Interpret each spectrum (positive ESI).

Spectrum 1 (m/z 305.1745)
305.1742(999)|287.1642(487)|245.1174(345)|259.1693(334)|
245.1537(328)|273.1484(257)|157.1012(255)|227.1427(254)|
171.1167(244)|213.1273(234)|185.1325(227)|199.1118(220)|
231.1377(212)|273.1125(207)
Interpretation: The ion is C18H25O4+. It comes off at 8.7 min.
Annotated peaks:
- m/z 171.1167 C13H15+
- m/z 185.1325 C14H17+
- m/z 199.1118 C14H15O+
- m/z 213.1273 C15H17O+ loss of C3H8O3
- m/z 227.1427 C16H19O+ loss of C2H6O3
- m/z 231.1377 C15H19O2+ loss of C3H6O2
- m/z 245.1174 C15H17O3+ loss of C3H8O
- m/z 245.1537 C16H21O2+ loss of C2H4O2
- m/z 259.1693 C17H23O2+ loss of CH2O2
- m/z 273.1484 C17H21O3+ loss of CH4O
- m/z 287.1642 C18H23O3+ loss of H2O
- m/z 305.1742 C18H25O4+ (precursor)

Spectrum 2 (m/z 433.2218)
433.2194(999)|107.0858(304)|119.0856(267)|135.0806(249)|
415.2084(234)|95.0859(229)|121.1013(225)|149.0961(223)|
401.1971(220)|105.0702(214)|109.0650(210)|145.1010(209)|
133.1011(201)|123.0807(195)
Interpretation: Not annotated. It comes off at 8.7 min.

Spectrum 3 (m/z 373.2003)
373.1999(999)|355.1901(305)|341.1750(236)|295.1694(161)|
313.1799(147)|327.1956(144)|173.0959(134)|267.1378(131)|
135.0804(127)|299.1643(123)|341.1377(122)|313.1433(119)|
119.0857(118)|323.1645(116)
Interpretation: The ion is C22H29O5+. It comes off at 8.8 min.
Annotated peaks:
- m/z 119.0857 C9H11+
- m/z 267.1378 C18H19O2+
- m/z 295.1694 C20H23O2+ loss of C2H6O3
- m/z 299.1643 C19H23O3+ loss of C3H6O2
- m/z 313.1433 C19H21O4+ loss of C3H8O
- m/z 313.1799 C20H25O3+ loss of C2H4O2
- m/z 323.1645 C21H23O3+ loss of CH6O2
- m/z 327.1956 C21H27O3+ loss of CH2O2
- m/z 341.1750 C21H25O4+ loss of CH4O
- m/z 355.1901 C22H27O4+ loss of H2O
- m/z 373.1999 C22H29O5+ (precursor)

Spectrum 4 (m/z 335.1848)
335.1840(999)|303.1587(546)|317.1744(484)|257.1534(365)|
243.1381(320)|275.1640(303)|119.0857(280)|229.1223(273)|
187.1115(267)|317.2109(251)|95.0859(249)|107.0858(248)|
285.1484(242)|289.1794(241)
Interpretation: The ion is C19H27O5+. It comes off at 8.7 min.
Annotated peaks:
- m/z 95.0859 C7H11+
- m/z 107.0858 C8H11+
- m/z 119.0857 C9H11+
- m/z 229.1223 C15H17O2+
- m/z 243.1381 C16H19O2+ loss of C3H8O3
- m/z 257.1534 C17H21O2+ loss of C2H6O3
- m/z 275.1640 C17H23O3+ loss of C2H4O2
- m/z 285.1484 C18H21O3+ loss of CH6O2
- m/z 289.1794 C18H25O3+ loss of CH2O2
- m/z 303.1587 C18H23O4+ loss of CH4O
- m/z 317.1744 C19H25O4+ loss of H2O
- m/z 335.1840 C19H27O5+ (precursor)

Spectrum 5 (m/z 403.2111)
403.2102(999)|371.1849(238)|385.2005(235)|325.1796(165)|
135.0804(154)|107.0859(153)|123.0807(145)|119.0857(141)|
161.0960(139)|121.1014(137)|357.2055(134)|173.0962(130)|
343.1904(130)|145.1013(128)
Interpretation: The ion is C23H31O6+. It comes off at 8.8 min.
Annotated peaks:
- m/z 107.0859 C8H11+
- m/z 119.0857 C9H11+
- m/z 325.1796 C21H25O3+ loss of C2H6O3
- m/z 343.1904 C21H27O4+ loss of C2H4O2
- m/z 357.2055 C22H29O4+ loss of CH2O2
- m/z 371.1849 C22H27O5+ loss of CH4O
- m/z 385.2005 C23H29O5+ loss of H2O
- m/z 403.2102 C23H31O6+ (precursor)

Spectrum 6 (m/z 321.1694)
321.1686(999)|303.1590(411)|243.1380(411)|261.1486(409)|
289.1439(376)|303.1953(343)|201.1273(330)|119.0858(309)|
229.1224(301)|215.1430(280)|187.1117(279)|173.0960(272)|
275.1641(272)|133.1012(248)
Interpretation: C18H25O5+; most likely C18H24O5 as [M+H]+. No structure assigned. It comes off at 8.7 min.
Annotated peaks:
- m/z 119.0858 C9H11+
- m/z 201.1273 C14H17O+
- m/z 215.1430 C15H19O+
- m/z 229.1224 C15H17O2+ loss of C3H8O3
- m/z 243.1380 C16H19O2+ loss of C2H6O3
- m/z 261.1486 C16H21O3+ loss of C2H4O2
- m/z 275.1641 C17H23O3+ loss of CH2O2
- m/z 289.1439 C17H21O4+ loss of CH4O
- m/z 303.1590 C18H23O4+ loss of H2O
- m/z 321.1686 C18H25O5+ (precursor)

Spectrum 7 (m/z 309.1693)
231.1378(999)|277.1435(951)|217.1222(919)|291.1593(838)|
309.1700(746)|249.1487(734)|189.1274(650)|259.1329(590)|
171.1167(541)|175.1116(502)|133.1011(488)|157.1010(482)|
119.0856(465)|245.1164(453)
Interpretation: The ion is C17H25O5+. It comes off at 8.7 min.
Annotated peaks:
- m/z 119.0856 C9H11+
- m/z 171.1167 C13H15+
- m/z 189.1274 C13H17O+
- m/z 217.1222 C14H17O2+ loss of C3H8O3
- m/z 231.1378 C15H19O2+ loss of C2H6O3
- m/z 245.1164 C15H17O3+ loss of C2H8O2
- m/z 249.1487 C15H21O3+ loss of C2H4O2
- m/z 259.1329 C16H19O3+ loss of CH6O2
- m/z 277.1435 C16H21O4+ loss of CH4O
- m/z 291.1593 C17H23O4+ loss of H2O
- m/z 309.1700 C17H25O5+ (precursor)

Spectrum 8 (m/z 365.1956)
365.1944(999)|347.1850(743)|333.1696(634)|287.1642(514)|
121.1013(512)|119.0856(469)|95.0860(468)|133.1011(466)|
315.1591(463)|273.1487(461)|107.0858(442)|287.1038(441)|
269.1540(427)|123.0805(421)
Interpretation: C20H29O6+; most likely C20H28O6 as [M+H]+. No structure assigned. It comes off at 8.7 min.
Annotated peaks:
- m/z 95.0860 C7H11+
- m/z 107.0858 C8H11+
- m/z 119.0856 C9H11+
- m/z 269.1540 C18H21O2+ loss of C2H8O4
- m/z 273.1487 C17H21O3+ loss of C3H8O3
- m/z 287.1642 C18H23O3+ loss of C2H6O3
- m/z 315.1591 C19H23O4+ loss of CH6O2
- m/z 333.1696 C19H25O5+ loss of CH4O
- m/z 347.1850 C20H27O5+ loss of H2O
- m/z 365.1944 C20H29O6+ (precursor)

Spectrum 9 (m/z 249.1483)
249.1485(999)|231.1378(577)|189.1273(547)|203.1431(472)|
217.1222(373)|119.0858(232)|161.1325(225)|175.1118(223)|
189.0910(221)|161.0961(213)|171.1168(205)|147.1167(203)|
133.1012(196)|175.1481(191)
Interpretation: The ion is C15H21O3+. It comes off at 8.8 min.
Annotated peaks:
- m/z 119.0858 C9H11+
- m/z 147.1167 C11H15+
- m/z 161.1325 C12H17+ loss of C3H4O3
- m/z 171.1168 C13H15+ loss of C2H6O3
- m/z 175.1481 C13H19+ loss of C2H2O3
- m/z 189.0910 C12H13O2+ loss of C3H8O
- m/z 189.1273 C13H17O+ loss of C2H4O2
- m/z 203.1431 C14H19O+ loss of CH2O2
- m/z 217.1222 C14H17O2+ loss of CH4O
- m/z 231.1378 C15H19O2+ loss of H2O
- m/z 249.1485 C15H21O3+ (precursor)

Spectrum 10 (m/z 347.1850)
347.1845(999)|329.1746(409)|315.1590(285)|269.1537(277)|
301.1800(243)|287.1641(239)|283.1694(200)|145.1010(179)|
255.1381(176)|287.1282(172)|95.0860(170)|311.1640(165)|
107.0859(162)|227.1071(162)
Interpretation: The ion is C20H27O5+. It comes off at 8.8 min.
Annotated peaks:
- m/z 95.0860 C7H11+
- m/z 107.0859 C8H11+
- m/z 227.1071 C15H15O2+
- m/z 255.1381 C17H19O2+ loss of C3H8O3
- m/z 269.1537 C18H21O2+ loss of C2H6O3
- m/z 283.1694 C19H23O2+ loss of CH2O2 + H2O
- m/z 287.1282 C17H19O4+ loss of C3H8O
- m/z 287.1641 C18H23O3+ loss of C2H4O2
- m/z 301.1800 C19H25O3+ loss of CH2O2
- m/z 311.1640 C20H23O3+ loss of 2 H2O
- m/z 315.1590 C19H23O4+ loss of CH4O
- m/z 329.1746 C20H25O4+ loss of H2O
- m/z 347.1845 C20H27O5+ (precursor)

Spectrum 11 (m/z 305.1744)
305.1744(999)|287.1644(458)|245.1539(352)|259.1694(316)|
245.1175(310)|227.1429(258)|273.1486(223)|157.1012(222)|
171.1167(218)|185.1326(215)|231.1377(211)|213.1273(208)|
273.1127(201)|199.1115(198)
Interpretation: The ion is C18H25O4+. It comes off at 8.8 min.
Annotated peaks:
- m/z 171.1167 C13H15+
- m/z 185.1326 C14H17+
- m/z 199.1115 C14H15O+
- m/z 213.1273 C15H17O+ loss of C3H8O3
- m/z 227.1429 C16H19O+ loss of C2H6O3
- m/z 231.1377 C15H19O2+ loss of C3H6O2
- m/z 245.1175 C15H17O3+ loss of C3H8O
- m/z 245.1539 C16H21O2+ loss of C2H4O2
- m/z 259.1694 C17H23O2+ loss of CH2O2
- m/z 273.1486 C17H21O3+ loss of CH4O
- m/z 287.1644 C18H23O3+ loss of H2O
- m/z 305.1744 C18H25O4+ (precursor)

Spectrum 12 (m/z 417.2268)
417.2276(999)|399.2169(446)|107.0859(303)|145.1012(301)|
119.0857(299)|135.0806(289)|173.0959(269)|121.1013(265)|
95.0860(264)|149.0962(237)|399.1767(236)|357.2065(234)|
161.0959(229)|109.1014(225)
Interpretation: The ion is C24H33O6+. It comes off at 8.7 min.
Annotated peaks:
- m/z 95.0860 C7H11+
- m/z 107.0859 C8H11+
- m/z 109.1014 C8H13+
- m/z 119.0857 C9H11+
- m/z 357.2065 C22H29O4+ loss of C2H4O2
- m/z 399.2169 C24H31O5+ loss of H2O
- m/z 417.2276 C24H33O6+ (precursor)

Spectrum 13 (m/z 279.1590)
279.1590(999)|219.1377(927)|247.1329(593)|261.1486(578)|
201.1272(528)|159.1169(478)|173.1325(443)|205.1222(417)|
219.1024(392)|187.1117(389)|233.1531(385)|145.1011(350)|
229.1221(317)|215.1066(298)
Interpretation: The ion is C16H23O4+. It comes off at 8.8 min.
Annotated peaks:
- m/z 173.1325 C13H17+
- m/z 201.1272 C14H17O+ loss of C2H6O3
- m/z 205.1222 C13H17O2+ loss of C3H6O2
- m/z 215.1066 C14H15O2+ loss of C2H8O2
- m/z 219.1024 C13H15O3+ loss of C3H8O
- m/z 219.1377 C14H19O2+ loss of C2H4O2
- m/z 229.1221 C15H17O2+ loss of CH6O2
- m/z 233.1531 C15H21O2+ loss of CH2O2
- m/z 247.1329 C15H19O3+ loss of CH4O
- m/z 261.1486 C16H21O3+ loss of H2O
- m/z 279.1590 C16H23O4+ (precursor)

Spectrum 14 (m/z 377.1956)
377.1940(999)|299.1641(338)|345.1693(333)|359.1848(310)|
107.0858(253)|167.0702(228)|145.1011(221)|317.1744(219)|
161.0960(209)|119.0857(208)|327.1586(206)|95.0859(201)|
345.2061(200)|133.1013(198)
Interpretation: The ion is C21H29O6+. Class: Prenol lipids. It comes off at 8.7 min.
Annotated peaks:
- m/z 95.0859 C7H11+
- m/z 107.0858 C8H11+
- m/z 119.0857 C9H11+
- m/z 167.0702 C9H11O3+
- m/z 299.1641 C19H23O3+ loss of C2H6O3
- m/z 317.1744 C19H25O4+ loss of C2H4O2
- m/z 327.1586 C20H23O4+ loss of CH6O2
- m/z 345.1693 C20H25O5+ loss of CH4O
- m/z 359.1848 C21H27O5+ loss of H2O
- m/z 377.1940 C21H29O6+ (precursor)

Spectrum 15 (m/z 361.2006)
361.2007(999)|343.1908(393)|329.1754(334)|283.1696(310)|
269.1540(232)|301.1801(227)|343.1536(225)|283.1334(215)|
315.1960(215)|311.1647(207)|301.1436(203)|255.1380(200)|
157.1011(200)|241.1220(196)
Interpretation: The ion is C21H29O5+. It comes off at 8.8 min.
Annotated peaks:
- m/z 241.1220 C16H17O2+
- m/z 255.1380 C17H19O2+
- m/z 269.1540 C18H21O2+ loss of C3H8O3
- m/z 283.1334 C18H19O3+ loss of C3H10O2
- m/z 283.1696 C19H23O2+ loss of C2H6O3
- m/z 301.1436 C18H21O4+ loss of C3H8O
- m/z 301.1801 C19H25O3+ loss of C2H4O2
- m/z 311.1647 C20H23O3+ loss of CH6O2
- m/z 315.1960 C20H27O3+ loss of CH2O2
- m/z 329.1754 C20H25O4+ loss of CH4O
- m/z 343.1908 C21H27O4+ loss of H2O
- m/z 361.2007 C21H29O5+ (precursor)

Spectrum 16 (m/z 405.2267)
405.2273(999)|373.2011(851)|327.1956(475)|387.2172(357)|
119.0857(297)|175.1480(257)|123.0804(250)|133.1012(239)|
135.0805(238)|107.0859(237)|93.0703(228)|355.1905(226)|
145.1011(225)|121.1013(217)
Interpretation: The ion is C23H33O6+. It comes off at 8.8 min.
Annotated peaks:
- m/z 93.0703 C7H9+
- m/z 107.0859 C8H11+
- m/z 119.0857 C9H11+
- m/z 175.1480 C13H19+
- m/z 327.1956 C21H27O3+ loss of C2H6O3
- m/z 355.1905 C22H27O4+ loss of CH6O2
- m/z 373.2011 C22H29O5+ loss of CH4O
- m/z 387.2172 C23H31O5+ loss of H2O
- m/z 405.2273 C23H33O6+ (precursor)

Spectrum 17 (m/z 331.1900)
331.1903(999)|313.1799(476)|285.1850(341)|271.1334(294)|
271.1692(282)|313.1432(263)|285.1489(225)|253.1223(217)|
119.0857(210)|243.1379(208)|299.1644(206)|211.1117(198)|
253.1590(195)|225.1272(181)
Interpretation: The ion is C20H27O4+. It comes off at 8.8 min.
Annotated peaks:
- m/z 119.0857 C9H11+
- m/z 211.1117 C15H15O+
- m/z 225.1272 C16H17O+
- m/z 243.1379 C16H19O2+ loss of C4H8O2
- m/z 253.1223 C17H17O2+ loss of C3H10O2
- m/z 253.1590 C18H21O+ loss of C2H6O3
- m/z 271.1334 C17H19O3+ loss of C3H8O
- m/z 271.1692 C18H23O2+ loss of C2H4O2
- m/z 285.1489 C18H21O3+ loss of C2H6O
- m/z 285.1850 C19H25O2+ loss of CH2O2
- m/z 299.1644 C19H23O3+ loss of CH4O
- m/z 313.1799 C20H25O3+ loss of H2O
- m/z 331.1903 C20H27O4+ (precursor)

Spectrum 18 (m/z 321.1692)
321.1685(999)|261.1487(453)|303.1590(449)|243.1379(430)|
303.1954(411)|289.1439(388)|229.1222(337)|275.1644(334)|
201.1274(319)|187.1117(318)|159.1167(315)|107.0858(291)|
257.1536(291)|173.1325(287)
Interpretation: C18H25O5+; most likely C18H24O5 as [M+H]+. No structure assigned. It comes off at 8.8 min.
Annotated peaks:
- m/z 107.0858 C8H11+
- m/z 173.1325 C13H17+
- m/z 201.1274 C14H17O+
- m/z 229.1222 C15H17O2+ loss of C3H8O3
- m/z 243.1379 C16H19O2+ loss of C2H6O3
- m/z 257.1536 C17H21O2+ loss of CH2O2 + H2O
- m/z 261.1487 C16H21O3+ loss of C2H4O2
- m/z 275.1644 C17H23O3+ loss of CH2O2
- m/z 289.1439 C17H21O4+ loss of CH4O
- m/z 303.1590 C18H23O4+ loss of H2O
- m/z 321.1685 C18H25O5+ (precursor)

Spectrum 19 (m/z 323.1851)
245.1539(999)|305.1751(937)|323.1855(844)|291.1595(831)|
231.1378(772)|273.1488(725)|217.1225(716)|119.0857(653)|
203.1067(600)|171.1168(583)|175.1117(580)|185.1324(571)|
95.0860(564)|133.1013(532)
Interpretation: C18H27O5+; most likely C18H26O5 as [M+H]+. No structure assigned. It comes off at 8.7 min.
Annotated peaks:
- m/z 95.0860 C7H11+
- m/z 119.0857 C9H11+
- m/z 171.1168 C13H15+
- m/z 185.1324 C14H17+
- m/z 203.1067 C13H15O2+
- m/z 217.1225 C14H17O2+
- m/z 231.1378 C15H19O2+ loss of C3H8O3
- m/z 245.1539 C16H21O2+ loss of C2H6O3
- m/z 273.1488 C17H21O3+ loss of CH6O2
- m/z 291.1595 C17H23O4+ loss of CH4O
- m/z 305.1751 C18H25O4+ loss of H2O
- m/z 323.1855 C18H27O5+ (precursor)

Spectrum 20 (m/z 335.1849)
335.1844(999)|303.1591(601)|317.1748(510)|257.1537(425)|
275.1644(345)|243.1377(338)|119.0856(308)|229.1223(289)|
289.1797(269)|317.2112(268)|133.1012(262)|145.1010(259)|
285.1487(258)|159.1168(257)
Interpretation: The ion is C19H27O5+. It comes off at 8.8 min.
Annotated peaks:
- m/z 119.0856 C9H11+
- m/z 229.1223 C15H17O2+
- m/z 243.1377 C16H19O2+ loss of C3H8O3
- m/z 257.1537 C17H21O2+ loss of C2H6O3
- m/z 275.1644 C17H23O3+ loss of C2H4O2
- m/z 285.1487 C18H21O3+ loss of CH6O2
- m/z 289.1797 C18H25O3+ loss of CH2O2
- m/z 303.1591 C18H23O4+ loss of CH4O
- m/z 317.1748 C19H25O4+ loss of H2O
- m/z 335.1844 C19H27O5+ (precursor)

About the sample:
Source given for the study: environmental samples
MS platform: Q Exactive
Preparation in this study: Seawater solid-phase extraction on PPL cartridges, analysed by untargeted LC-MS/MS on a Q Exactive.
Material: coastal sea water DOM
Extract: PPL solid-phase extraction
Data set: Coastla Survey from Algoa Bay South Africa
